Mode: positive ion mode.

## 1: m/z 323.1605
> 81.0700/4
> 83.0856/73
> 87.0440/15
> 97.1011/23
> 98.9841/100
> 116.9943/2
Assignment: Likely formula C14H27O6P ([M+H]+, ion C14H28O6P+). Class: Organic phosphoric acids and derivatives. (p = 0.97). Retention 3.8 min.
Peaks: 98.9841 H4O4P+; 97.1011 C7H13+; 87.0440 C4H7O2+; 83.0856 C6H11+; 81.0700 C6H9+
Ranked candidates for C14H27O6P [M+H]+: 10-Methacryloyloxydecyl dihydrogen phosphate, C=C(C)C(=O)OCCCCCCCCCCOP(=O)(O)O 0.46; 10-phosphonooxydecyl but-2-enoate, CC=CC(=O)OCCCCCCCCCCOP(=O)(O)O 0.10; 2-phosphonooxydecyl 2-methylprop-2-enoate, C=C(C)C(=O)OCC(CCCCCCCC)OP(=O)(O)O 0.03; something else 0.41

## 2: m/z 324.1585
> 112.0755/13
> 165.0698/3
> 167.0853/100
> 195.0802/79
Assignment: Composition C20H22NO3+; not identified further. (p = 0.98). Retention 3.9 min.
Peaks: 195.0802 C14H11O+ loss of C6H11NO2; 167.0853 C13H11+ loss of C7H11NO3; 112.0755 C6H10NO+

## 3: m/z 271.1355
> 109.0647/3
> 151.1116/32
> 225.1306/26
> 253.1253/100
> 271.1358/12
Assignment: Likely formula C14H22O3S ([M+H]+, ion C14H23O3S+). (p = 0.77). Retention 4.0 min.
Peaks: 271.1358 C14H23O3S+ precursor; 253.1253 C14H21O2S+ loss of H2O; 225.1306 C13H21OS+ loss of CH2O2; 151.1116 C10H15O+ loss of C4H8O2S

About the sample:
Organism or sample type: Homo sapiens
MS platform: Q Exactive
Study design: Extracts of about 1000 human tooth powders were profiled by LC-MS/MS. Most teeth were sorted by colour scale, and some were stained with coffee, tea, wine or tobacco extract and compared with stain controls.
Preparation in this study: Tooth powder extracted with methanol-water (1:1); internal standards sulfamethizole and sulfachloropyridazine; reverse phase C18 LC, ESI positive, Q Exactive.
Material: tooth powder
Clinical group: no disease reported
Extract: methanol-water (1:1)
Method: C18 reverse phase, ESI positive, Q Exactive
Project: phase2 1000 teeth
Keywords: Teeth, Stains
